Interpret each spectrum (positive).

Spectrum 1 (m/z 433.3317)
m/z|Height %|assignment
69.071|49|C5H9+
73.065|6|C4H9O+
97.065|16|C6H9O+
107.086|5|C8H11+
115.076|24|C6H11O2+
121.101|7|C9H13+
127.112|16|C8H15O+
135.117|6|C10H15+
147.117|7|C11H15+
149.133|5|C11H17+
159.117|8|C12H15+
161.132|6|C12H17+
175.148|9|C13H19+
189.164|23|C14H21+
253.195|6|
271.206|20|C19H27O+ (loss of C8H18O3)
283.242|67|C21H31+ (loss of C6H14O4)
289.216|57|C19H29O2+ (loss of C8H16O2)
301.252|82|C21H33O+ (loss of C6H12O3)
397.310|19|C27H41O2+ (loss of 2 H2O)
415.319|10|
433.331|100|C27H45O4+ precursor
Which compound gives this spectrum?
The ion is C27H45O4+. Confidence 1.00. Eluted at 6.3 min.

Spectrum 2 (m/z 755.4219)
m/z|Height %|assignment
81.070|10|C6H9+
85.029|42|C4H5O2+
85.065|8|C5H9O+
97.029|8|C5H5O2+
121.102|9|C9H13+
125.096|8|C8H13O+
127.039|11|C6H7O3+
145.049|14|C6H9O4+
150.967|6|
161.133|8|C12H17+
179.143|8|C12H19O+
251.180|18|C19H23+
253.195|23|C19H25+
269.190|17|C19H25O+
271.205|21|C19H27O+
377.284|49|C27H37O+
395.294|100|C27H39O2+
397.302|7|
413.305|99|C27H41O3+
431.316|44|C27H43O4+
593.369|20|C33H53O9+ (loss of C6H10O5)
755.420|57|C39H63O14+ precursor
Which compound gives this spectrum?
The ion is C39H63O14+. Class: Steroids and steroid derivatives. Confidence 1.00. Eluted at 6.3 min.

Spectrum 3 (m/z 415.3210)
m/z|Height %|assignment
69.071|40|C5H9+
97.065|12|C6H9O+
109.102|13|C8H13+
115.076|11|C6H11O2+
127.112|23|C8H15O+
135.117|11|C10H15+
145.101|8|C11H13+
147.117|9|C11H15+
157.101|14|C12H13+
159.117|8|C12H15+
181.122|29|C11H17O2+
183.138|15|C11H19O2+
215.180|9|C16H23+
233.189|16|C16H25O+ (loss of C11H18O2)
253.195|42|C19H25+ (loss of C8H18O3)
271.205|100|C19H27O+ (loss of C8H16O2)
273.221|20|C19H29O+ (loss of C8H14O2)
283.242|33|C21H31+ (loss of C6H12O3)
301.252|30|C21H33O+ (loss of C6H10O2)
379.299|8|C27H39O+ (loss of 2 H2O)
397.310|32|C27H41O2+ (loss of H2O)
415.320|60|C27H43O3+ precursor
Annotation?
The ion is C27H43O3+. Confidence 1.00. Eluted at 6.4 min.
Candidates for C27H42O3 [M+H]+, with the chance of each: 0.22 Smilagenone, CC1CCC2(OC1)OC1CC3C4CCC5CC(=O)CCC5(C)C4CCC3(C)C1C2C | 0.04 CC1CCC2(OC1)OC1C(=O)C3C4CCC5CCCCC5(C)C4CCC3(C)C1C2C | 0.74 not listed

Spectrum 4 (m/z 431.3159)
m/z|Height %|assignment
85.065|3|C5H9O+
99.081|3|C6H11O+
119.896|3|
125.096|4|C8H13O+
158.136|2|
229.837|3|
253.194|6|
269.189|5|C19H25O+ (loss of C8H18O3)
271.207|15|
271.230|3|
273.221|4|C19H29O+ (loss of C8H14O3)
276.128|3|
283.331|3|
289.216|17|C19H29O2+ (loss of C8H14O2)
299.237|4|C21H31O+ (loss of C6H12O3)
336.654|5|
336.689|5|
377.282|8|
395.295|18|C27H39O2+ (loss of 2 H2O)
413.305|21|C27H41O3+ (loss of H2O)
431.315|100|C27H43O4+ precursor
What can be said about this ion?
The ion is C27H43O4+. Class: Steroids and steroid derivatives. May be an in-source fragment. Confidence 0.99. Eluted at 6.4 min.

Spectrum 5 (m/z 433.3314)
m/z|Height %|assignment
69.071|43|C5H9+
97.065|16|C6H9O+
107.086|6|C8H11+
115.076|22|C6H11O2+
121.101|9|C9H13+
125.097|10|C8H13O+
127.112|18|C8H15O+
135.117|8|C10H15+
161.132|8|C12H17+
175.148|14|C13H19+
177.164|6|C13H21+
187.148|6|C14H19+
189.164|23|C14H21+
213.164|8|C16H21+
253.195|9|
271.205|22|C19H27O+ (loss of C8H18O3)
283.241|63|C21H31+ (loss of C6H14O4)
289.216|64|C19H29O2+ (loss of C8H16O2)
301.253|85|C21H33O+ (loss of C6H12O3)
397.309|31|C27H41O2+ (loss of 2 H2O)
415.317|10|
433.331|100|C27H45O4+ precursor
Which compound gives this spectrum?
The ion is C27H45O4+. Confidence 1.00. Eluted at 6.4 min.

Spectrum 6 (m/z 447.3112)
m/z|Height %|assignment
69.070|12|C5H9+
85.065|5|C5H9O+
97.065|3|
115.075|4|
133.101|4|C10H13+
159.118|3|
165.127|3|
183.138|7|C11H19O2+
285.185|10|C19H25O2+ (loss of C8H18O3)
297.221|7|C21H29O+ (loss of C6H14O4)
303.195|11|C19H27O3+ (loss of C8H16O2)
315.231|21|C21H31O2+ (loss of C6H12O3)
333.243|5|C21H33O3+ (loss of C6H10O2)
336.654|4|
336.692|5|
393.278|5|C27H37O2+ (loss of 3 H2O)
411.289|29|C27H39O3+ (loss of 2 H2O)
429.300|100|C27H41O4+ (loss of H2O)
447.309|33|C27H43O5+ precursor
Identity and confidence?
The ion is C27H43O5+. Confidence 1.00. Eluted at 6.4 min.

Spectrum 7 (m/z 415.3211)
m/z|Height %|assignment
69.071|15|C5H9+
78.975|4|
85.065|9|C5H9O+
115.075|6|C6H11O2+
127.112|14|C8H15O+
145.101|5|C11H13+
147.116|5|C11H15+
161.132|13|C12H17+
181.122|11|C11H17O2+
253.195|16|C19H25+ (loss of C8H18O3)
255.211|13|C19H27+ (loss of C8H16O3)
271.206|34|C19H27O+ (loss of C8H16O2)
273.221|100|C19H29O+ (loss of C8H14O2)
283.240|9|
284.746|5|
301.253|8|C21H33O+ (loss of C6H10O2)
336.683|12|
368.741|5|
379.303|9|
397.310|23|C27H41O2+ (loss of H2O)
413.040|4|
415.320|59|C27H43O3+ precursor
Best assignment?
The ion is C27H43O3+. Confidence 1.00. Eluted at 6.4 min.

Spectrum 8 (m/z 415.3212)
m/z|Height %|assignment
85.065|3|
161.132|9|C12H17+
253.195|3|
255.211|12|C19H27+ (loss of C8H16O3)
271.206|10|C19H27O+ (loss of C8H16O2)
273.221|100|C19H29O+ (loss of C8H14O2)
397.309|5|
415.321|19|C27H43O3+ precursor
Which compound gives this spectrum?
The ion is C27H43O3+. Confidence 1.00. Eluted at 6.4 min.

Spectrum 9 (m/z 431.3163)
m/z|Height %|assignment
69.070|2|C5H9+
85.066|3|C5H9O+
115.076|3|C6H11O2+
139.112|3|C9H15O+
161.133|3|C12H17+
163.111|3|C11H15O+
173.132|3|C13H17+
181.122|6|C11H17O2+
231.173|4|
249.185|5|C16H25O2+ (loss of C11H18O2)
266.132|3|
271.206|12|C19H27O+ (loss of C8H16O3)
273.221|9|C19H29O+ (loss of C8H14O3)
281.224|3|
287.201|3|C19H27O2+ (loss of C8H16O2)
289.216|22|C19H29O2+ (loss of C8H14O2)
299.237|10|C21H31O+ (loss of C6H12O3)
315.098|3|
336.672|6|
395.295|12|C27H39O2+ (loss of 2 H2O)
413.306|27|C27H41O3+ (loss of H2O)
431.316|100|C27H43O4+ precursor
What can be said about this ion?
The ion is C27H43O4+. May be an in-source fragment. Confidence 1.00. Eluted at 6.4 min.

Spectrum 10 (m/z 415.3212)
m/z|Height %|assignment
69.071|7|C5H9+
85.065|4|C5H9O+
97.065|3|
109.102|3|
127.112|4|
147.116|3|
159.116|3|
161.132|15|C12H17+
163.112|3|
181.122|4|
253.195|5|C19H25+ (loss of C8H18O3)
255.211|19|C19H27+ (loss of C8H16O3)
271.205|15|C19H27O+ (loss of C8H16O2)
273.221|100|C19H29O+ (loss of C8H14O2)
275.204|3|
283.242|6|C21H31+ (loss of C6H12O3)
336.681|5|
397.310|6|C27H41O2+ (loss of H2O)
415.320|26|C27H43O3+ precursor
What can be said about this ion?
The ion is C27H43O3+. Confidence 1.00. Eluted at 6.4 min.

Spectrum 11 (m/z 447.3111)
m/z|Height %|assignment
69.071|23|C5H9+
73.066|6|C4H9O+
81.071|5|
95.086|7|C7H11+
97.065|6|C6H9O+
109.065|6|C7H9O+
110.879|4|
115.076|10|C6H11O2+
133.101|9|C10H13+
155.122|4|
165.127|5|C11H17O+
173.133|5|C13H17+
183.138|14|C11H19O2+
279.211|5|
285.185|16|C19H25O2+ (loss of C8H18O3)
297.222|18|C21H29O+ (loss of C6H14O4)
303.195|7|C19H27O3+ (loss of C8H16O2)
315.231|55|C21H31O2+ (loss of C6H12O3)
333.242|15|C21H33O3+ (loss of C6H10O2)
411.289|45|C27H39O3+ (loss of 2 H2O)
429.300|100|C27H41O4+ (loss of H2O)
447.310|61|C27H43O5+ precursor
What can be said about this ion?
The ion is C27H43O5+. Confidence 1.00. Eluted at 6.4 min.

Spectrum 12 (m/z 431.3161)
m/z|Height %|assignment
69.071|6|C5H9+
85.065|5|C5H9O+
95.086|4|C7H11+
105.070|4|C8H9+
107.087|3|
109.101|3|C8H13+
125.096|4|C8H13O+
133.101|5|C10H13+
147.117|4|C11H15+
231.174|3|C16H23O+
253.195|4|C19H25+ (loss of C8H18O4)
271.206|25|C19H27O+ (loss of C8H16O3)
273.221|5|C19H29O+ (loss of C8H14O3)
281.227|6|C21H29+ (loss of C6H14O4)
287.200|7|C19H27O2+ (loss of C8H16O2)
289.216|39|C19H29O2+ (loss of C8H14O2)
299.235|15|
317.247|7|C21H33O2+ (loss of C6H10O2)
338.072|3|
395.296|19|
413.306|31|C27H41O3+ (loss of H2O)
431.315|100|C27H43O4+ precursor
Best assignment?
The ion is C27H43O4+. Class: Steroids and steroid derivatives. May be an in-source fragment. Confidence 0.99. Eluted at 6.4 min.

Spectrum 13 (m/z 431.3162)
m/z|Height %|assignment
69.071|7|
85.065|8|
115.076|4|
133.102|3|
147.117|8|
159.115|3|
161.133|3|
185.132|4|
253.196|26|C19H25+ (loss of C8H18O4)
271.206|82|C19H27O+ (loss of C8H16O3)
273.221|3|C19H29O+ (loss of C8H14O3)
281.226|7|C21H29+ (loss of C6H14O4)
287.201|5|C19H27O2+ (loss of C8H16O2)
289.216|100|C19H29O2+ (loss of C8H14O2)
290.851|3|
299.236|22|C21H31O+ (loss of C6H12O3)
317.248|4|
377.284|3|C27H37O+ (loss of 3 H2O)
395.296|18|
413.305|40|C27H41O3+ (loss of H2O)
431.315|61|C27H43O4+ precursor
Best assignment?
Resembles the [M+H]+ spectrum of Chlorogenin (CC1CCC2(OC1)OC1CC3C4CC(O)C5CC(O)CCC5(C)C4CCC3(C)C1C2C, m/z 433.3312); the precursor differs by -H2. (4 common, 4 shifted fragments) Formula C27H42O4, [M+H]+. The scaffold is a hypothesis. Eluted at 6.4 min.

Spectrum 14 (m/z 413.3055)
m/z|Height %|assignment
85.065|22|C5H9O+
107.085|3|C8H11+
125.096|6|C8H13O+
141.091|6|C8H13O2+
159.118|4|
161.132|4|C12H17+
195.982|3|
213.166|4|
229.193|3|
251.179|31|C19H23+ (loss of C8H18O3)
253.195|23|C19H25+ (loss of C8H16O3)
255.210|13|C19H27+ (loss of C8H14O3)
267.177|3|
269.189|11|
271.205|62|C19H27O+ (loss of C8H14O2)
273.220|15|C19H29O+ (loss of C8H12O2)
281.226|13|C21H29+ (loss of C6H12O3)
295.204|3|
299.237|31|C21H31O+ (loss of C6H10O2)
377.285|9|C27H37O+ (loss of 2 H2O)
395.294|38|C27H39O2+ (loss of H2O)
413.304|100|C27H41O3+ precursor
Which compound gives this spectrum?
The ion is C27H41O3+. Class: Steroids and steroid derivatives. May be an in-source fragment. Confidence 0.99. Eluted at 6.4 min.

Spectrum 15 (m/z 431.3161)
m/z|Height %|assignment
69.071|8|
81.071|5|
85.065|15|
86.057|4|
115.076|5|
147.117|6|
173.133|4|
253.195|24|C19H25+ (loss of C8H18O4)
269.190|4|C19H25O+ (loss of C8H18O3)
271.206|75|C19H27O+ (loss of C8H16O3)
276.070|4|
281.226|8|C21H29+ (loss of C6H14O4)
287.200|4|C19H27O2+ (loss of C8H16O2)
289.216|100|C19H29O2+ (loss of C8H14O2)
299.237|26|C21H31O+ (loss of C6H12O3)
317.247|4|
395.293|23|
413.304|47|C27H41O3+ (loss of H2O)
431.316|73|C27H43O4+ precursor
What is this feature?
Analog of Chlorogenin (CC1CCC2(OC1)OC1CC3C4CC(O)C5CC(O)CCC5(C)C4CCC3(C)C1C2C); mass difference -2.0157, -H2. (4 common, 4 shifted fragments) Formula C27H42O4, [M+H]+. The formula is firmer than the structure. Eluted at 6.4 min.

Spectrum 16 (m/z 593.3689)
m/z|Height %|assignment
85.029|5|C4H5O2+
85.065|4|
253.195|20|C19H25+
271.205|100|C19H27O+
289.216|22|C19H29O2+
299.237|7|C21H31O+
336.662|7|
413.303|7|
431.315|7|C27H43O4+ (loss of C6H10O5)
451.269|15|C25H39O7+ (loss of C8H14O2)
557.347|6|C33H49O7+ (loss of 2 H2O)
575.358|9|C33H51O8+ (loss of H2O)
593.370|18|C33H53O9+ precursor
Best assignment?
The ion is C33H53O9+. Class: Steroids and steroid derivatives. Confidence 1.00. Eluted at 6.4 min.

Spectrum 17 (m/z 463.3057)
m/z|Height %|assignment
69.070|7|C5H9+
94.005|6|
181.123|11|C11H17O2+
255.175|20|C18H23O+
273.185|100|C18H25O2+ (loss of C9H18O4)
283.169|9|
285.221|7|C20H29O+ (loss of C7H14O5)
298.752|6|
301.179|86|C19H25O3+ (loss of C8H18O3)
336.671|15|
336.721|7|
445.297|9|
463.305|21|C27H43O6+ precursor
What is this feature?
The ion is C27H43O6+. Confidence 1.00. Eluted at 6.5 min.

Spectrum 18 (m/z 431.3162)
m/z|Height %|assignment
69.071|29|C5H9+
97.065|7|C6H9O+
107.086|7|C8H11+
115.076|7|
133.101|13|
147.117|13|C11H15+
149.133|6|
159.117|8|
173.133|7|C13H17+
187.148|8|C14H19+
253.196|8|
271.203|11|
281.226|21|C21H29+ (loss of C6H14O4)
287.201|14|
289.217|13|
299.237|66|C21H31O+ (loss of C6H12O3)
317.248|23|C21H33O2+ (loss of C6H10O2)
336.661|11|
336.698|10|
395.294|59|C27H39O2+ (loss of 2 H2O)
413.305|77|C27H41O3+ (loss of H2O)
431.315|100|C27H43O4+ precursor
Annotation?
C27H42O4, [M+H]+: Hecogenin or an isomer (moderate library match). CC1CCC2(OC1)OC1CC3C4CCC5CC(O)CCC5(C)C4CC(=O)C3(C)C1C2C. Compound class: Lipids and lipid-like molecules > Prenol lipids. Eluted at 6.5 min.

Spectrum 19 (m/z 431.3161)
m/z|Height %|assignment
69.071|31|C5H9+
97.065|8|C6H9O+
107.086|6|C8H11+
116.103|6|
121.101|6|
133.102|11|
135.117|9|
173.133|7|C13H17+
183.138|10|
269.191|11|
269.223|6|
271.205|14|
281.227|29|C21H29+ (loss of C6H14O4)
287.200|6|
289.216|20|
299.237|80|C21H31O+ (loss of C6H12O3)
317.247|22|C21H33O2+ (loss of C6H10O2)
377.285|7|
395.294|55|C27H39O2+ (loss of 2 H2O)
404.716|6|
413.304|100|C27H41O3+ (loss of H2O)
431.315|96|C27H43O4+ precursor
Best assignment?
Tentative: Hecogenin (C27H42O4, [M+H]+), C12(C)C(=O)CC3C(CCC4CC(O)CCC43C)C1CC1OC3(CCC(C)CO3)C(C)C12, or a close isomer. Class: Lipids and lipid-like molecules / Prenol lipids. Eluted at 6.5 min.

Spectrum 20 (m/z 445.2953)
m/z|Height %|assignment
75.012|6|
85.066|15|C5H9O+
125.097|11|C8H13O+
126.995|5|
176.962|6|
181.122|58|C11H17O2+
206.908|6|
267.174|20|C19H23O+ (loss of C8H18O4)
269.191|16|
285.186|18|C19H25O2+ (loss of C8H16O3)
287.201|10|C19H27O2+ (loss of C8H14O3)
295.205|26|C21H27O+ (loss of C6H14O4)
301.181|25|C19H25O3+ (loss of C8H16O2)
313.217|13|C21H29O2+ (loss of C6H12O3)
336.662|12|
336.700|8|
391.266|20|
409.274|49|C27H37O3+ (loss of 2 H2O)
427.286|34|C27H39O4+ (loss of H2O)
441.866|7|
445.295|100|C27H41O5+ precursor
What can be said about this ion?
The ion is C27H41O5+. Confidence 0.99. Eluted at 6.5 min.

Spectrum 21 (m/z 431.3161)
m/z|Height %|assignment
69.071|24|C5H9+
95.086|6|
97.065|6|C6H9O+
109.101|6|
115.075|5|
133.101|15|
135.117|6|
147.117|10|C11H15+
161.133|5|
173.133|7|C13H17+
183.138|13|
187.148|13|C14H19+
251.180|6|
269.189|9|
271.206|16|
281.225|25|
289.216|19|
299.236|90|C21H31O+ (loss of C6H12O3)
317.247|29|C21H33O2+ (loss of C6H10O2)
395.294|59|C27H39O2+ (loss of 2 H2O)
413.305|94|C27H41O3+ (loss of H2O)
431.315|100|C27H43O4+ precursor
Best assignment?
Tentative: Hecogenin (C27H42O4, [M+H]+), C12CC3OC4(CCC(C)CO4)C(C)C3C1(C)C(=O)CC1C2CCC2CC(O)CCC21C, or a close isomer. Compound class: Lipids and lipid-like molecules / Prenol lipids. Eluted at 6.5 min.

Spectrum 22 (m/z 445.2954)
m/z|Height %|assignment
81.070|5|C6H9+
85.066|16|C5H9O+
87.913|6|
107.086|6|C8H11+
125.096|9|C8H13O+
181.122|69|C11H17O2+
226.127|7|
255.173|10|C18H23O+ (loss of C9H18O4)
267.175|22|C19H23O+ (loss of C8H18O4)
269.190|19|C19H25O+ (loss of C8H16O4)
285.184|19|
287.202|10|
295.205|24|C21H27O+ (loss of C6H14O4)
301.180|33|C19H25O3+ (loss of C8H16O2)
313.215|10|
381.277|9|
391.261|19|
409.275|41|C27H37O3+ (loss of 2 H2O)
427.286|33|
445.296|100|C27H41O5+ precursor
What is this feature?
The ion is C27H41O5+. Confidence 0.99. Eluted at 6.6 min.

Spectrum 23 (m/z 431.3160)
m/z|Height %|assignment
69.071|29|C5H9+
97.065|10|C6H9O+
107.086|6|C8H11+
115.076|6|
125.096|6|
133.101|15|
147.117|8|C11H15+
161.132|5|
173.132|8|C13H17+
175.148|4|
183.138|9|
185.132|8|
187.148|11|C14H19+
251.179|5|
271.206|7|
281.226|23|C21H29+ (loss of C6H14O4)
287.200|8|
299.237|80|C21H31O+ (loss of C6H12O3)
317.248|25|C21H33O2+ (loss of C6H10O2)
395.294|55|C27H39O2+ (loss of 2 H2O)
413.305|100|C27H41O3+ (loss of H2O)
431.315|90|C27H43O4+ precursor
Which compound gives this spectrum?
[M+H]+ of C27H42O4. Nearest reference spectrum Hecogenin, CC1CCC2(OC1)OC1CC3C4CCC5CC(O)CCC5(C)C4CC(=O)C3(C)C1C2C; the fit is partial, so an isomer is as likely. (Lipids and lipid-like molecules / Prenol lipids). Eluted at 6.6 min.

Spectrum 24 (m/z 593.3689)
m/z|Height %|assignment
69.071|18|C5H9+
85.029|17|C4H5O2+
91.040|16|C3H7O3+
97.029|9|C5H5O2+
97.066|8|C6H9O+
109.102|9|C8H13+
115.076|13|C6H11O2+
133.101|9|C10H13+
147.117|13|C11H15+
159.116|8|C12H15+
173.133|12|C13H17+
187.148|14|C14H19+
269.191|9|C19H25O+
281.226|63|C21H29+
299.236|59|C21H31O+
317.248|13|C21H33O2+
395.296|16|C27H39O2+ (loss of C6H14O7)
413.306|14|C27H41O3+ (loss of C6H12O6)
461.290|22|C27H41O6+ (loss of C6H12O3)
557.347|50|C33H49O7+ (loss of 2 H2O)
575.359|100|C33H51O8+ (loss of H2O)
593.369|63|C33H53O9+ precursor
Which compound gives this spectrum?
The ion is C33H53O9+. Confidence 0.99. Eluted at 6.6 min.

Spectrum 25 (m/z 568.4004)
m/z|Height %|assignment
81.071|20|C6H9+
95.086|39|C7H11+
107.086|20|C8H11+
109.101|24|C8H13+
121.101|25|C9H13+
130.050|23|C5H8NO3+
133.101|16|C10H13+
135.117|25|C10H15+
147.117|18|C11H15+
149.133|17|C11H17+
161.132|36|C12H17+
163.148|15|C12H19+
173.133|18|C13H17+
175.148|23|C13H19+
189.164|31|C14H21+
191.180|100|C14H23+
201.163|25|C15H21+
203.179|51|C15H23+
217.195|25|C16H25+
393.353|23|C29H45+ (loss of C6H9NO5)
421.345|41|
568.400|49|C35H54NO5+ precursor
Identity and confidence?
The ion is C35H54NO5+. Class: Prenol lipids. Confidence 1.00. Eluted at 6.6 min.
Candidates for C35H55NO6 [M+H-H2O]+, with the chance of each: 0.10 CC1CCC2(C(=O)NC(CCC(=O)O)C(=O)O)CCC3(C)C(=CCC4C5(C)CCC(O)C(C)(C)C5CCC43C)C2C1C | 0.08 C=C(C)C1CCC2(C(=O)NC(CCC(=O)O)C(=O)O)CCC3(C)C(CCC4C5(C)CCC(O)C(C)(C)C5CCC43C)C12 | 0.06 CC1(C)CCC2(C(=O)NC(CCC(=O)O)C(=O)O)CCC3(C)C(=CCC4C5(C)CCC(O)C(C)(C)C5CCC43C)C2C1 | 0.76 not listed

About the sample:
Organism: Agave tequilana
Instrument: Orbitrap Fusion
Study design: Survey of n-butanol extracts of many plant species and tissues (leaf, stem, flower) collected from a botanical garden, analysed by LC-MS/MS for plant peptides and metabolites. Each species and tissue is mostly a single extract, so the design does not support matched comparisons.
Setting: botanical garden, adult live plants
Material: leaf
Project: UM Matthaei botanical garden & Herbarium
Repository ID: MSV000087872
